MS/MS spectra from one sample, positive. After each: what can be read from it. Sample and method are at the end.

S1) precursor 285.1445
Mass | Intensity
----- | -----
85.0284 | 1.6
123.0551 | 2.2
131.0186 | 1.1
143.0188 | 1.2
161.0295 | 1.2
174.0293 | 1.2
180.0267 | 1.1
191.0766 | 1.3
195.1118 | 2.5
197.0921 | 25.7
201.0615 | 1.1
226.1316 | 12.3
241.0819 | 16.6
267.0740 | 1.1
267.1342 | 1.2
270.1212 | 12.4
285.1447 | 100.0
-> Tentative: Palythene (C13H20N2O5, [M+H]+), C(=CC)NC1=C(OC)C(=NCC(=O)O)CC(O)(CO)C1, or a close isomer. The isomer CCC=NC1=C(OC)C(=NCC(=O)O)CC(O)(CO)C1 fits about as well. Retention 0.4 min.
Annotated peaks: 197.0921 C9H13N2O3+; 226.1316 C11H18N2O3+•; 241.0819 C10H13N2O5+; 267.1342 C13H19N2O4+; 270.1212 C12H18N2O5+•; 285.1447 C13H21N2O5+ (precursor)

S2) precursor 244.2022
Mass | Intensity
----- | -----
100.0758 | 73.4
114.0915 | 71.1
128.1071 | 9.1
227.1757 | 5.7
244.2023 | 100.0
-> Ion formula C12H26N3O2+; adduct and structure open. Likely class: Carboxylic acids and derivatives. (p = 1.00). Retention 0.4 min.
Annotated peaks: 100.0758 C5H10NO+; 114.0915 C6H12NO+; 128.1071 C7H14NO+; 227.1757 C12H23N2O2+; 244.2023 C12H26N3O2+ (precursor)

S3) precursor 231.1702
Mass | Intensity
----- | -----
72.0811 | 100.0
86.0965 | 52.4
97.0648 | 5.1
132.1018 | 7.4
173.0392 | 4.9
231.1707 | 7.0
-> Level 3: C11H22N2O3 | [M+H]+ | ValylIsoleucine or isomer | CCC(C)C(NC(=O)C(N)C(C)C)C(=O)O. Compound class: Organic acids and derivatives / Carboxylic acids and derivatives. Retention 0.7 min.
Annotated peaks: 72.0811 C4H10N+; 86.0965 C5H12N+; 132.1018 C6H14NO2+; 231.1707 C11H23N2O3+ (precursor)

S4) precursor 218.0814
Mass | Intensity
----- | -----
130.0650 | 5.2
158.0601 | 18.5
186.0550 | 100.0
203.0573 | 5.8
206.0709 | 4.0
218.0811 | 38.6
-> C12H12NO3+; most likely C12H11NO3 as [M+H]+. No structure assigned. (p = 0.86). Retention 0.8 min.
Annotated peaks: 130.0650 C9H8N+; 158.0601 C10H8NO+; 186.0550 C11H8NO2+; 218.0811 C12H12NO3+ (precursor)

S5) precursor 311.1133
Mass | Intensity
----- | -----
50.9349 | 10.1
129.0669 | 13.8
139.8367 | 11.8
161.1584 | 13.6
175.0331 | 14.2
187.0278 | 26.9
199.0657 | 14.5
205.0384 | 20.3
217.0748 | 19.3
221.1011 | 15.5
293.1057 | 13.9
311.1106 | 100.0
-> Unassigned. Retention 0.8 min.

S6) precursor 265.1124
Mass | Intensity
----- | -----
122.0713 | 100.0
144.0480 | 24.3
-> Ion formula C12H17N4OS+; adduct and structure open. Likely class: Diazines. (p = 1.00). Retention 0.8 min.
Annotated peaks: 122.0713 C6H8N3+; 144.0480 C6H10NOS+

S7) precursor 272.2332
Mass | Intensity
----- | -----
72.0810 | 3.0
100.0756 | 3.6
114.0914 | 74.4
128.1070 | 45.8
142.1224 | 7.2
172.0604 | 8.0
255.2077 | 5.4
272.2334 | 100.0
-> Ion formula C14H30N3O2+; adduct and structure open. (p = 0.98). Retention 0.9 min.
Annotated peaks: 72.0810 C4H10N+; 100.0756 C5H10NO+; 114.0914 C6H12NO+; 128.1070 C7H14NO+; 142.1224 C8H16NO+; 255.2077 C14H27N2O2+; 272.2334 C14H30N3O2+ (precursor)

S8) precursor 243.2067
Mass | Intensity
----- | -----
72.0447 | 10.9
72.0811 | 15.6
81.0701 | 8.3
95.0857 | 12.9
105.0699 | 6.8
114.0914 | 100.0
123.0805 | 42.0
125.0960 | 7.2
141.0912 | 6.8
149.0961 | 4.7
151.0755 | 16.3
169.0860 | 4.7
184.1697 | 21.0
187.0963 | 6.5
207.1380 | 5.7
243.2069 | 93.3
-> C13H26N2O2, [M+H]+, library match (level 2). SMILES CCCCCCC(=O)NCCCCNC(C)=O. Retention 2.2 min.
Annotated peaks: 72.0447 C3H6NO+; 72.0811 C4H10N+; 81.0701 C6H9+; 95.0857 C7H11+; 105.0699 C8H9+; 114.0914 C6H12NO+ from *CCCCNC(C)=O; 123.0805 C8H11O+; 125.0960 C8H13O+; 141.0912 C8H13O2+; 184.1697 C11H22NO+ from *CCCCNC(=O)CCCCCC; 243.2069 C13H27N2O2+ (precursor)

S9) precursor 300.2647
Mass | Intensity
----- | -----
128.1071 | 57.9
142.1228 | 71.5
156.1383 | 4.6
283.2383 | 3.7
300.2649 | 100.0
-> Ion formula C16H34N3O2+; adduct and structure open. (p = 0.92). Retention 2.4 min.
Annotated peaks: 128.1071 C7H14NO+; 142.1228 C8H16NO+; 156.1383 C9H18NO+; 283.2383 C16H31N2O2+; 300.2649 C16H34N3O2+ (precursor)

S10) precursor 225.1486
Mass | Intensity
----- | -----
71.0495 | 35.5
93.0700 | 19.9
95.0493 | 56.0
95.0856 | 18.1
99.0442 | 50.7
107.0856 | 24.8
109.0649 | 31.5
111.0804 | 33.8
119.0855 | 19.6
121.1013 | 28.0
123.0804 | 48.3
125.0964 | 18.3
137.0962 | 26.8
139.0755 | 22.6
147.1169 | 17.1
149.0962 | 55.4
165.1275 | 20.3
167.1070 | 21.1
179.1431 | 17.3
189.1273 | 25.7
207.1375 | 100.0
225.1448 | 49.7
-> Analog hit: 2-(6-hydroxy-6-methyloctyl)-2H-furan-5-one | CCC(C)(O)CCCCCC1C=CC(=O)O1 | [M+H-H2O]+ | delta +15.9949 | +O. (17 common, 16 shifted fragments) That gives C13H21O3+. The link is tentative. Retention 2.5 min.
Annotated peaks: 71.0495 C4H7O+; 93.0700 C7H9+; 95.0493 C6H7O+; 95.0856 C7H11+; 99.0442 C5H7O2+; 107.0856 C8H11+; 109.0649 C7H9O+; 111.0804 C7H11O+; 119.0855 C9H11+; 121.1013 C9H13+; 123.0804 C8H11O+; 125.0964 C8H13O+; 137.0962 C9H13O+; 139.0755 C8H11O2+; 147.1169 C11H15+; 149.0962 C10H13O+; 165.1275 C11H17O+; 167.1070 C10H15O2+; 179.1431 C12H19O+; 189.1273 C13H17O+; 207.1375 C13H19O2+

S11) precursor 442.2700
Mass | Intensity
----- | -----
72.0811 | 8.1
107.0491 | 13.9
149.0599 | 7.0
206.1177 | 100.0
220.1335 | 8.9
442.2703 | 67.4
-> C25H36N3O4+; most likely C25H35N3O4 as [M+H]+. No structure assigned. Likely class: Phenols. (p = 0.96). Retention 2.6 min.
Candidates for C25H35N3O4 [M+H]+, with the chance of each: NCCCCN(CCCNC(=O)CCc1ccc(O)cc1)C(=O)CCc1ccc(O)cc1 (in silico), p=0.17; O=C(CCc1ccc(O)cc1)NCCCCNCCCNC(=O)CCc1ccc(O)cc1 (in silico), p=0.03; not listed, p=0.80
Annotated peaks: 72.0811 C4H10N+; 107.0491 C7H7O+; 149.0599 C9H9O2+; 206.1177 C12H16NO2+; 220.1335 C13H18NO2+; 442.2703 C25H36N3O4+ (precursor)

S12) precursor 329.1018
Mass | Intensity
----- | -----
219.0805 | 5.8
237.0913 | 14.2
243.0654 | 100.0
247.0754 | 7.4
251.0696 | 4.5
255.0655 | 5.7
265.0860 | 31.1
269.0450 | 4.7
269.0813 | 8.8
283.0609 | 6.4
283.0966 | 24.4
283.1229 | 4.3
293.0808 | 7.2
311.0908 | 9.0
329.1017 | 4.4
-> C18H17O6+; most likely C18H16O6 as [M+H]+. No structure assigned. (p = 0.84). Retention 2.7 min.
Annotated peaks: 219.0805 C16H11O+; 237.0913 C16H13O2+; 243.0654 C14H11O4+; 247.0754 C17H11O2+; 251.0696 C16H11O3+; 255.0655 C15H11O4+; 265.0860 C17H13O3+; 269.0450 C15H9O5+; 269.0813 C16H13O4+; 283.0609 C16H11O5+; 283.0966 C17H15O4+; 293.0808 C18H13O4+; 311.0908 C18H15O5+; 329.1017 C18H17O6+ (precursor)

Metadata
Organism or sample type: Homo sapiens
Instrument: Q Exactive
Run details: material: feces swab; treatment: bacteriophage therapy with antibiotics; clinical group: Staphylococcus aureus device infection; time: day 8; method: C18 reverse phase, positive ESI, Q Exactive; extract: ethanol-water (9:1)
Dataset: Bacteriophage
Repository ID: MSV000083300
